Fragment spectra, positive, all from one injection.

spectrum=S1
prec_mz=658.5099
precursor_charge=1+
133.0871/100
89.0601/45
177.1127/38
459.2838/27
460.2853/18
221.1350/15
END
C33H72NO11+; most likely C33H68O11 as [M+NH4]+. No structure assigned. Class: Organooxygen compounds. It comes off at 8.1 min.
Annotated peaks: 89.0601 = C4H9O2+ | 133.0871 = C6H13O3+ | 177.1127 = C8H17O4+ | 459.2838 = C20H43O11+
Chance of each structure for C33H68O11 [M+NH4]+: CCCCCCCCCCCC(C)OCCOCCOCCOCCOCCOCCOCCOCCOCCOCCO, p=13% | C13-Alcohol-10-ethoxylate, CCCCCCCCCCCCCOCCOCCOCCOCCOCCOCCOCCOCCOCCOCCO, p=11% | other, p=76%

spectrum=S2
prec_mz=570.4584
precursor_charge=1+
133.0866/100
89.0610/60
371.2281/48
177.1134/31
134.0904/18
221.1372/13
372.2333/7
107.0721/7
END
C29H64NO9+; most likely C29H60O9 as [M+NH4]+. No structure assigned. Class: Organooxygen compounds. It comes off at 8.1 min.
Annotated peaks: 89.0610 = C4H9O2+ | 133.0866 = C6H13O3+ | 177.1134 = C8H17O4+ | 371.2281 = C16H35O9+
Chance of each structure for C29H60O9 [M+NH4]+: CCCCCCCCCCCC(C)OCCOCCOCCOCCOCCOCCOCCOCCO, p=26% | CCCCCCCCCCCCCOCCOCCOCCOCCOCCOCCOCCOCCO, p=14% | CCCCCCCCCCC(CC)OCCOCCOCCOCCOCCOCCOCCOCCO (in silico), p=4% | CCCCCCC(CCCCCC)OCCOCCOCCOCCOCCOCCOCCOCCO (in silico), p=3% | other, p=53%

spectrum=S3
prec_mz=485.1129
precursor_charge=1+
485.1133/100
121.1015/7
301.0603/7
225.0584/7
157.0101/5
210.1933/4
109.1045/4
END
Ion formula C23H21F3N2NaO3S+; adduct and structure open. Another ion of the same compound would help confirm this. It comes off at 8.3 min.
Annotated peaks: 121.1015 = C9H13+ | 485.1133 = C23H21F3N2NaO3S+ precursor

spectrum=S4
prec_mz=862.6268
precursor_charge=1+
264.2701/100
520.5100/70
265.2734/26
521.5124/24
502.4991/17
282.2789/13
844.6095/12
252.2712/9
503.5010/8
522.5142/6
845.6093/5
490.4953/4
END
Hex2Cer 18:1;O2/16:0, C46H87NO13, [M+H]+ (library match). Compound class: dihexosylceramide. It comes off at 10.0 min.
Annotated peaks: 252.2712 = C17H34N+ | 264.2701 = C18H34N+ | 502.4991 = C34H64NO+ | 520.5100 = C34H66NO2+

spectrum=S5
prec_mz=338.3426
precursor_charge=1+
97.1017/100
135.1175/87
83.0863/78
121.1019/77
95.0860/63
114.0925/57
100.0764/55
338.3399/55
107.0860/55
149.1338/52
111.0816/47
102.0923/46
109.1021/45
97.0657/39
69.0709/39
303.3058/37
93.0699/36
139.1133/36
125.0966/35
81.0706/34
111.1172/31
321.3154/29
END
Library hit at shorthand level: FA 22:1 amide | C22H43NO | [M+H]+. (fatty acid amide). It comes off at 10.3 min.
Annotated peaks: 69.0709 = C5H9+ | 81.0706 = C6H9+ | 83.0863 = C6H11+ | 93.0699 = C7H9+ | 95.0860 = C7H11+ | 97.0657 = C6H9O+ | 97.1017 = C7H13+ | 100.0764 = C5H10NO+ | 107.0860 = C8H11+ | 109.1021 = C8H13+ | 111.0816 = C7H11O+ | 111.1172 = C8H15+ | 114.0925 = C6H12NO+ | 121.1019 = C9H13+ | 125.0966 = C8H13O+ | 135.1175 = C10H15+ | 139.1133 = C9H15O+ | 149.1338 = C11H17+ | 303.3058 = C22H39+ (loss of H2O + NH3) | 321.3154 = C22H41O+ (loss of NH3) | 338.3399 = C22H44NO+ precursor

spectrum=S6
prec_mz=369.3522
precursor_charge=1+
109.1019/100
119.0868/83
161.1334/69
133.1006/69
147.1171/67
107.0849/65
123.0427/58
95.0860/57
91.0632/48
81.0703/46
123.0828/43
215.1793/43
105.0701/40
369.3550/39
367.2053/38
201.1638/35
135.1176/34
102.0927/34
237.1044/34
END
Ion formula C27H45+; adduct and structure open. It comes off at 11.0 min.
Annotated peaks: 81.0703 = C6H9+ | 95.0860 = C7H11+ | 105.0701 = C8H9+ | 109.1019 = C8H13+ | 119.0868 = C9H11+ | 135.1176 = C10H15+ | 147.1171 = C11H15+ | 161.1334 = C12H17+ | 201.1638 = C15H21+ | 369.3550 = C27H45+ precursor

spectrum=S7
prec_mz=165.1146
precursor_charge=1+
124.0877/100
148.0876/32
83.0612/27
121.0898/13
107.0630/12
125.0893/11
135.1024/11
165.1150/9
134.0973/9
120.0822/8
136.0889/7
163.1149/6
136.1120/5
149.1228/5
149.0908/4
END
Ion formula C8H13N4+; adduct and structure open. It comes off at 13.1 min.
Annotated peaks: 83.0612 = C4H7N2+ (loss of C4H6N2) | 124.0877 = C6H10N3+ (loss of C2H3N) | 148.0876 = C8H10N3+ (loss of NH3) | 165.1150 = C8H13N4+ precursor

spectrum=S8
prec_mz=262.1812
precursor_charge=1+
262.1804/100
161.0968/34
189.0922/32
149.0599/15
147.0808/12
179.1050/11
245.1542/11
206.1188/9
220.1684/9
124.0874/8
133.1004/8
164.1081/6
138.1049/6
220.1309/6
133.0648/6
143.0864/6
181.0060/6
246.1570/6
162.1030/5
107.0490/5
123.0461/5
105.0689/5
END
Ion formula C16H24NO2+; adduct and structure open. It comes off at 13.1 min.
Annotated peaks: 107.0490 = C7H7O+ | 133.0648 = C9H9O+ | 143.0864 = C11H11+ | 147.0808 = C10H11O+ | 149.0599 = C9H9O2+ | 161.0968 = C11H13O+ | 164.1081 = C10H14NO+ (loss of C6H10O) | 189.0922 = C12H13O2+ (loss of C4H11N) | 206.1188 = C12H16NO2+ (loss of C4H8) | 245.1542 = C16H21O2+ (loss of NH3) | 262.1804 = C16H24NO2+ precursor

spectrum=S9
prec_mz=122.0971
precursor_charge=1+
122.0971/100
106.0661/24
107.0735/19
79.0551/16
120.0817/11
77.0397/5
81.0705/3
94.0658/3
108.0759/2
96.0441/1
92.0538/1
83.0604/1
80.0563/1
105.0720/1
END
C8H12N+; most likely C8H11N as [M+H]+. No structure assigned. Class: Pyridines and derivatives. It comes off at 13.2 min.
Annotated peaks: 77.0397 = C6H5+ (loss of C2H7N) | 79.0551 = C6H7+ (loss of C2H5N) | 81.0705 = C6H9+ (loss of C2H3N) | 94.0658 = C6H8N+ (loss of C2H4) | 106.0661 = C7H8N+ (loss of CH4) | 107.0735 = C7H9N+• | 122.0971 = C8H12N+ precursor
Chance of each structure for C8H11N [M+H]+: 2,4,6-Trimethylpyridine, Cc1cc(C)nc(C)c1, p=38% | 2,3,6-trimethylpyridine, Cc1ccc(C)c(C)n1, p=4% | other, p=58%

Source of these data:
Species: Homo sapiens
Acquired on: maXis
Study design: Human plasma from a cohort with HIV, AIDS and depression, plus healthy participants, was profiled to test a low-biomass untargeted metabolomics protocol. Groups are defined by health status, and extraction blanks are included.
Clinical group: AIDS
Method: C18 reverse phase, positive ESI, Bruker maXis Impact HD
Extract: ethanol-water (9:1)
Material: blood plasma
Project: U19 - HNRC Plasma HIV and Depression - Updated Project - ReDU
